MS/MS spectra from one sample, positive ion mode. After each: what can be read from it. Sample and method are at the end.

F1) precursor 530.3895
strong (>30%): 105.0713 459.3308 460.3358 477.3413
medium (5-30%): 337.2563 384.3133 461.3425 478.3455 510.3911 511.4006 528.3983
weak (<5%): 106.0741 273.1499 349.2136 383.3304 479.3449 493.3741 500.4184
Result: Ion C32H52NO5+, likely [M+NH4]+ of C32H48O5; structure open. Class: Steroids and steroid derivatives. tR 1535 s.
Fragment ions: 477.3413: C32H45O3+ loss of 2 H2O + NH3 | 459.3308: C32H43O2+ loss of H9NO3 | 384.3133: C22H42NO4+ | 383.3304: C27H43O+ | 337.2563: C24H33O+ | 273.1499: C17H21O3+ | 105.0713: C8H9+
Ranked candidates for C32H48O5 [M+NH4]+: Cc1ccc(COC(=O)CCC(C)C2CCC3C4C(O)CC5CC(O)CCC5(C)C4CC(O)C23C)cc1 (0.16) | CC(CCC(=O)OCCc1ccccc1)C1CCC2C3C(O)CC4CC(O)CCC4(C)C3CC(O)C12C (in silico) (0.11) | other (0.73)

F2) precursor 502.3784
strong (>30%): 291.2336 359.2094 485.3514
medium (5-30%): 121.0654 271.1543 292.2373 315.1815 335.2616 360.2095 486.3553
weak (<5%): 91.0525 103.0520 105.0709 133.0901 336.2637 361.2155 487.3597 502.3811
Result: Ion C27H52NO7+, likely [M+NH4]+ of C27H48O7; structure open. tR 1555 s.
Fragment ions: 485.3514: C27H49O7+ loss of NH3 | 359.2094: C18H31O7+ | 315.1815: C16H27O6+ | 271.1543: C14H23O5+ | 121.0654: C8H9O+
Ranked candidates for C27H48O7 [M+NH4]+: CCCCCCC(C)(C)c1ccc(OCCOCCOCCOCCOCCOCCO)cc1 (0.16) | CCCCCCCCCc1ccc(OCCOCCOCCOCCOCCOCCO)cc1 (0.04) | other (0.80)

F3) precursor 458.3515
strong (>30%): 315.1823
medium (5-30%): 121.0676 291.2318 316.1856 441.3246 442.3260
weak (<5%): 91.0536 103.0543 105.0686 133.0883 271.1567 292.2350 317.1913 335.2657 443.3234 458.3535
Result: Ion C25H48NO6+, likely [M+NH4]+ of C25H44O6; structure open. tR 1558 s.
Fragment ions: 458.3535: C25H48NO6+ (precursor) | 441.3246: C25H45O6+ loss of NH3 | 315.1823: C16H27O6+
Ranked candidates for C25H44O6 [M+NH4]+: CCCCCCC(C)(C)c1ccc(OCCOCCOCCOCCOCCO)cc1 (0.26) | CCCCCCCCCc1ccc(OCCOCCOCCOCCOCCO)cc1 (0.11) | CCCCCC(C)(CC)c1ccc(OCCOCCOCCOCCOCCO)cc1 (0.04) | other (0.59)

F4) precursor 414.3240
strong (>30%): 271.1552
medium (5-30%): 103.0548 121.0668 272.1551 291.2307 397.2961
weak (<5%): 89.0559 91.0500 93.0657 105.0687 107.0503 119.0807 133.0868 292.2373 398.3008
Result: Ion C23H44NO5+, likely [M+NH4]+ of C23H40O5; structure open. tR 1559 s.
Fragment ions: 397.2961: C23H41O5+ loss of NH3 | 271.1552: C14H23O5+ | 121.0668: C8H9O+ | 103.0548: C8H7+
Ranked candidates for C23H40O5 [M+NH4]+: CCCCCCC(C)(C)c1ccc(OCCOCCOCCOCCO)cc1 (0.49) | nonoxynol 4, CCCCCCCCCc1ccc(OCCOCCOCCOCCO)cc1 (0.11) | other (0.40)

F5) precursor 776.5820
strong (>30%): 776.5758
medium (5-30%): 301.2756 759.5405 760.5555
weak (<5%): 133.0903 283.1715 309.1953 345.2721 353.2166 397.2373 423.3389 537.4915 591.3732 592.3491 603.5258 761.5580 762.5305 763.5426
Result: Unassigned. tR 1589 s.

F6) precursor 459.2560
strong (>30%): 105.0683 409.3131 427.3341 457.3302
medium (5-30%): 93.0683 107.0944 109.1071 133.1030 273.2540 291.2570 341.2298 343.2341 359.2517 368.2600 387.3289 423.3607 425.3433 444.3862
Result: Unassigned. tR 1681 s.

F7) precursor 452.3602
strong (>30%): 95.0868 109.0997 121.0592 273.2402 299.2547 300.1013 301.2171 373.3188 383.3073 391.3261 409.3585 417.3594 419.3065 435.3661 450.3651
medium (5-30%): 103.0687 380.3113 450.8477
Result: Not annotated. tR 1691 s.

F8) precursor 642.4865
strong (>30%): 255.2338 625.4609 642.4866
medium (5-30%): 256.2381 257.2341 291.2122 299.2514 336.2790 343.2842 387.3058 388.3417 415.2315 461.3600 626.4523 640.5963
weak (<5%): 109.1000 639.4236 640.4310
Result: The ion is C32H68NO11+. tR 1699 s.
Fragment ions: 642.4866: C32H68NO11+ (precursor) | 626.4523: C31H64NO11+ loss of CH4 | 388.3417: C22H46NO4+ | 343.2842: C20H39O4+ | 291.2122: C22H27+ | 255.2338: C16H31O2+

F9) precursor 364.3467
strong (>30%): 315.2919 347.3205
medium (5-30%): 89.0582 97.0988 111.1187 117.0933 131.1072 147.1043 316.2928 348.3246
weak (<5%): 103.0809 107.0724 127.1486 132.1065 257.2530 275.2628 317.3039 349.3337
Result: Ion C20H46NO4+, likely [M+NH4]+ of C20H42O4; structure open. tR 1904 s.
Fragment ions: 315.2919: C19H39O3+ loss of CH7NO | 131.1072: C7H15O2+ | 111.1187: C8H15+

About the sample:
Organism or sample type: Micromonospora craterilacus
Mass spectrometer: micrOTOF-Q II
Preparation in this study: Cultivation in A1 liquid medium, ethyl acetate extraction, LC-MS on micrOTOF-Q II.
Extract: ethyl acetate
Medium: A1 liquid medium
Material: culture extract
Study: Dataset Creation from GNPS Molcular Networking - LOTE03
